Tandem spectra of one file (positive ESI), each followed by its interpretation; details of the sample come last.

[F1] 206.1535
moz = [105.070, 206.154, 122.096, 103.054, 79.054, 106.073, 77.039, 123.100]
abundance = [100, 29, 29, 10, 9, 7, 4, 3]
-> Likely formula C13H19NO ([M+H]+, ion C13H20NO+). RT = 515 s.
Ranked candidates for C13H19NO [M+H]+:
0.14 3-methyl-n-(2-phenylethyl)butanamide, CC(C)CC(=O)NCCc1ccccc1
0.07 N-(2-phenylethyl)pentanamide, CCCCC(=O)NCCc1ccccc1
0.06 2-Methylbutyric acid 2-phenylethylamide, CCC(C)C(=O)NCCc1ccccc1
0.73 something else
Assigned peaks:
77.039 C6H5+
79.054 C6H7+
103.054 C8H7+
105.070 C8H9+
122.096 C8H12N+ loss of C5H8O
206.154 C13H20NO+ precursor

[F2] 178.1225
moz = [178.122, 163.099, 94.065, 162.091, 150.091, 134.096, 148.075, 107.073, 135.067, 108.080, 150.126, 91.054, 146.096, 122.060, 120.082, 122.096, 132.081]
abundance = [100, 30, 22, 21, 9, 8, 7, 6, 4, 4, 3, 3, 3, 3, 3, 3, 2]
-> Likely formula C11H15NO ([M+H]+, ion C11H16NO+). RT = 554 s.
Assigned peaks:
91.054 C7H7+ loss of C4H9NO
94.065 C6H8N+ loss of C5H8O
107.073 C7H9N+•
108.080 C7H10N+ loss of C4H6O
120.082 C8H10N+ loss of C3H6O
122.060 C7H8NO+ loss of C4H8
122.096 C8H12N+ loss of C3H4O
132.081 C9H10N+ loss of C2H6O
134.096 C9H12N+ loss of C2H4O
135.067 C8H9NO+•
146.096 C10H12N+ loss of CH4O
148.075 C9H10NO+ loss of C2H6
150.091 C9H12NO+ loss of C2H4
162.091 C10H12NO+ loss of CH4
163.099 C10H13NO+•
178.122 C11H16NO+ precursor

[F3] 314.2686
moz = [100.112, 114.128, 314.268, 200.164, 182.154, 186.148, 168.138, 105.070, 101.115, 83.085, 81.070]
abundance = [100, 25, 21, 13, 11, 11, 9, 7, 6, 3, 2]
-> Ion formula C18H36NO3+; adduct and structure open. RT = 551 s.
Assigned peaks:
100.112 C6H14N+
105.070 C8H9+
114.128 C7H16N+
168.138 C10H18NO+
182.154 C11H20NO+
186.148 C10H20NO2+
200.164 C11H22NO2+
314.268 C18H36NO3+ precursor

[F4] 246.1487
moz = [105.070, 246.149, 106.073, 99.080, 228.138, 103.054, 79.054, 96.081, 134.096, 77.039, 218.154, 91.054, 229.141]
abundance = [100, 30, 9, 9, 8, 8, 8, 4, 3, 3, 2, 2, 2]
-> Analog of 1-Phenethyl-4-piperidone (O=C1CCN(CCc2ccccc2)CC1); mass difference +42.0106, +C2H2O. (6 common, 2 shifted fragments) Formula C15H19NO2, [M+H]+. Treat the relationship as a lead only. RT = 547 s.
Assigned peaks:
77.039 C6H5+
79.054 C6H7+
91.054 C7H7+
103.054 C8H7+
105.070 C8H9+
134.096 C9H12N+
228.138 C15H18NO+ loss of H2O
246.149 C15H20NO2+ precursor

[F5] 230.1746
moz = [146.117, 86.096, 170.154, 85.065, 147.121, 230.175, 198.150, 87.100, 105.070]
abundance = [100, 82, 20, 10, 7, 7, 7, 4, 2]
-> Likely formula C12H23NO3 ([M+H]+, ion C12H24NO3+). RT = 515 s.
Ranked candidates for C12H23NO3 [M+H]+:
0.10 methyl 4-methyl-2-(pentanoylamino)pentanoate, CCCCC(=O)NC(CC(C)C)C(=O)OC
0.90 something else
Assigned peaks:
85.065 C5H9O+
86.096 C5H12N+
146.117 C7H16NO2+ loss of C5H8O
170.154 C10H20NO+ loss of C2H4O2
230.175 C12H24NO3+ precursor

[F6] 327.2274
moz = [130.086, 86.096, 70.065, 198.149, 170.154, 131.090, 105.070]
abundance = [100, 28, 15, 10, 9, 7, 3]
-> Ion formula C17H31N2O4+; adduct and structure open. RT = 512 s.
Assigned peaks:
70.065 C4H8N+
86.096 C5H12N+
130.086 C6H12NO2+
170.154 C10H20NO+
198.149 C11H20NO2+

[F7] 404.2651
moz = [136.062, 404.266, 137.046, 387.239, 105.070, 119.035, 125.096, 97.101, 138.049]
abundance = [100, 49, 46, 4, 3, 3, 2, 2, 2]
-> Likely formula C21H33N5O3 ([M+H]+, ion C21H34N5O3+). RT = 557 s.
Ranked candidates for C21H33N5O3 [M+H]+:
0.20 O=C(O)CCCCCCCCCCCCCCC(=O)Nc1ncnc2nc[nH]c12 (in silico)
0.80 something else
Assigned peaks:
136.062 C5H6N5+
137.046 C5H5N4O+
404.266 C21H34N5O3+ precursor

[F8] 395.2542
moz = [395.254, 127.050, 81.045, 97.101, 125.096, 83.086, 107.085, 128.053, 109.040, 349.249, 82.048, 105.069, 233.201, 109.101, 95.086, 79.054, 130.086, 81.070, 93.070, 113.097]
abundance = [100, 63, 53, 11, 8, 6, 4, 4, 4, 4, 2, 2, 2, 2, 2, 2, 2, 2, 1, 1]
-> Ion C21H35N2O5+; neutral C21H34N2O5, RDBE 6; structure open. RT = 509 s.
Assigned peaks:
81.045 C4H5N2+
83.086 C6H11+
97.101 C7H13+
107.085 C8H11+
109.040 C5H5N2O+
125.096 C8H13O+
127.050 C5H7N2O2+
349.249 C20H33N2O3+ loss of CH2O2
395.254 C21H35N2O5+ precursor

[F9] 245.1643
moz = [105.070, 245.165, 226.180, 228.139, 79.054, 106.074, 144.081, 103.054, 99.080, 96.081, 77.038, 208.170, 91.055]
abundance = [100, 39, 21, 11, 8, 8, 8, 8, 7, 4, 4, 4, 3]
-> Ion formula C15H21N2O+; adduct and structure open. RT = 526 s.
Ranked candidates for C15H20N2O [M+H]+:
0.13 Tricladin A, CCC1(C)N=C(C)C(=O)N1CCc1ccccc1
0.87 something else
Assigned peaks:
79.054 C6H7+
96.081 C6H10N+
99.080 C6H11O+
103.054 C8H7+
105.070 C8H9+
144.081 C10H10N+
228.139 C15H18NO+ loss of NH3
245.165 C15H21N2O+ precursor

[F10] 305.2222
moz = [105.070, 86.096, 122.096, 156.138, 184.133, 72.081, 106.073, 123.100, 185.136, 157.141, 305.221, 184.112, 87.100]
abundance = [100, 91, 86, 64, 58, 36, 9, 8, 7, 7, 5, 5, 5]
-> Likely formula C18H28N2O2 ([M+H]+, ion C18H29N2O2+). RT = 565 s.
Ranked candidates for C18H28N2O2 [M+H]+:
0.13 2-(butanoylamino)-4-methyl-N-(2-phenylethyl)pentanamide, CCCC(=O)NC(CC(C)C)C(=O)NCCc1ccccc1
0.04 CCCC(=O)NC(C(=O)NCCc1ccccc1)C(C)CC (in silico)
0.83 something else
Assigned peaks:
72.081 C4H10N+
86.096 C5H12N+
105.070 C8H9+
122.096 C8H12N+
156.138 C9H18NO+
184.133 C10H18NO2+
305.221 C18H29N2O2+ precursor

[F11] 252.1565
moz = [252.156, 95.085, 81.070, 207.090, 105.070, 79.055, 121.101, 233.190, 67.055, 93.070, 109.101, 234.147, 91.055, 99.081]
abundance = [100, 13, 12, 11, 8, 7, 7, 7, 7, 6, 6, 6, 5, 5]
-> Likely formula C12H23NO3 ([M+Na]+, ion C12H23NNaO3+). Another ion of the same compound would help confirm this. RT = 515 s.
Assigned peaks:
67.055 C5H7+
79.055 C6H7+
81.070 C6H9+
91.055 C7H7+
93.070 C7H9+
95.085 C7H11+
99.081 C6H11O+
105.070 C8H9+
109.101 C8H13+
121.101 C9H13+
234.147 C12H21NNaO2+ loss of H2O
252.156 C12H23NNaO3+ precursor

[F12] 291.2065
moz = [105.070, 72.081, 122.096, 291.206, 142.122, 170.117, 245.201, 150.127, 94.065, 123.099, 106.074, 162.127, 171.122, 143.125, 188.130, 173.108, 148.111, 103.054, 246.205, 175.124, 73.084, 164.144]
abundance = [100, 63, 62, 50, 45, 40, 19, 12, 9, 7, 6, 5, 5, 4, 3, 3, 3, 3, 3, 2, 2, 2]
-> Likely formula C17H26N2O2 ([M+H]+, ion C17H27N2O2+). RT = 520 s.
Assigned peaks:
72.081 C4H10N+
94.065 C6H8N+
105.070 C8H9+
122.096 C8H12N+
142.122 C8H16NO+
150.127 C10H16N+
162.127 C11H16N+
170.117 C9H16NO2+
245.201 C16H25N2+ loss of CH2O2
291.206 C17H27N2O2+ precursor

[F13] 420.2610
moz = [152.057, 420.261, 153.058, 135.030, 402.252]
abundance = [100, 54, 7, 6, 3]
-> Likely formula C21H33N5O4 ([M+H]+, ion C21H34N5O4+). Class: Imidazopyrimidines. RT = 550 s.
Ranked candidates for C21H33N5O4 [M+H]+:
0.23 O=C(O)CCCCCCCCCCCCCCC(=O)Nc1nc2[nH]cnc2c(=O)[nH]1 (in silico)
0.77 something else
Assigned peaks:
135.030 C5H3N4O+
152.057 C5H6N5O+
420.261 C21H34N5O4+ precursor

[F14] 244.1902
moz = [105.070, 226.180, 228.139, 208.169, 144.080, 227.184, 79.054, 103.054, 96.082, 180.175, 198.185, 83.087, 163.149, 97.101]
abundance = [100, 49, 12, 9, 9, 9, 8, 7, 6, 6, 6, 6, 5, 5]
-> Likely formula C13H25NO3 ([M+H]+, ion C13H26NO3+). RT = 525 s.
Assigned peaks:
79.054 C6H7+
97.101 C7H13+
103.054 C8H7+
105.070 C8H9+
163.149 C12H19+ loss of CH7NO3
180.175 C12H22N+ loss of CH2O2 + H2O
198.185 C12H24NO+ loss of CH2O2
208.169 C13H22NO+ loss of 2 H2O
226.180 C13H24NO2+ loss of H2O

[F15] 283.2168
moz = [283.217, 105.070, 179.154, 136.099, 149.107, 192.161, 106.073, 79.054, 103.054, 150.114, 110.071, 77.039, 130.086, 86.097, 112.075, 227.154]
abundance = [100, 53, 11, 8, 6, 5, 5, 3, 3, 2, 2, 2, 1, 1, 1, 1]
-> Ion formula C19H27N2+; adduct and structure open. RT = 540 s.
Assigned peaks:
79.054 C6H7+
103.054 C8H7+
105.070 C8H9+
136.099 C8H12N2+•
149.107 C9H13N2+
179.154 C11H19N2+
192.161 C12H20N2+•
283.217 C19H27N2+ precursor

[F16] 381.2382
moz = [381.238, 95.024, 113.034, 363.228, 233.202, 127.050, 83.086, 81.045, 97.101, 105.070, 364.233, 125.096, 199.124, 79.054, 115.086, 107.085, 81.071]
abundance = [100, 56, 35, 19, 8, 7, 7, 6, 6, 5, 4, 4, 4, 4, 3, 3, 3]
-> Best ion formula, uncertain: C20H33N2O5+. RT = 518 s.
Assigned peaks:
79.054 C6H7+
81.045 C4H5N2+
83.086 C6H11+
95.024 C4H3N2O+
97.101 C7H13+
105.070 C8H9+
107.085 C8H11+
113.034 C4H5N2O2+
115.086 C5H11N2O+
125.096 C8H13O+
127.050 C5H7N2O2+
199.124 C13H15N2+
233.202 C15H25N2+
363.228 C20H31N2O4+ loss of H2O
381.238 C20H33N2O5+ precursor

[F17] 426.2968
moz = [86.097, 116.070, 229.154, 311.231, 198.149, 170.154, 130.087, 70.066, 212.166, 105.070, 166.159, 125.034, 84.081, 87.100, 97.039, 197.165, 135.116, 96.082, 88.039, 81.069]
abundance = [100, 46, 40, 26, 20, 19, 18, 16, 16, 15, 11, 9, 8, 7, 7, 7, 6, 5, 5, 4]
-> Likely formula C22H39N3O5 ([M+H]+, ion C22H40N3O5+). RT = 553 s.
Assigned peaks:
70.066 C4H8N+
81.069 C6H9+
84.081 C5H10N+
86.097 C5H12N+
88.039 C3H6NO2+
97.039 C4H5N2O+
105.070 C8H9+
116.070 C5H10NO2+
125.034 C5H5N2O2+
130.087 C6H12NO2+
135.116 C10H15+
166.159 C11H20N+
170.154 C10H20NO+
197.165 C11H21N2O+
198.149 C11H20NO2+
229.154 C11H21N2O3+

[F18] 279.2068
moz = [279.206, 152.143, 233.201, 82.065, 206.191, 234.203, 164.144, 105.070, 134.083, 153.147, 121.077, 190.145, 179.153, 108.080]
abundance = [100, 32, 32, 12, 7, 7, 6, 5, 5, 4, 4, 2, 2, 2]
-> Ion formula C16H27N2O2+; adduct and structure open. RT = 547 s.
Assigned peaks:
82.065 C5H8N+
105.070 C8H9+
108.080 C7H10N+
121.077 C7H9N2+
134.083 C8H10N2+•
152.143 C10H18N+
164.144 C11H18N+
179.153 C11H19N2+
206.191 C14H24N+ loss of C2H3NO2
233.201 C15H25N2+ loss of CH2O2
279.206 C16H27N2O2+ precursor

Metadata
Organism: Pseudoalteromonas
Acquired on: impact II
Extract: fresh (wet) material
Material: bacterial culture from coral isolate
Keywords: microbeMAAST, Burkholderia, Virbrio
Repository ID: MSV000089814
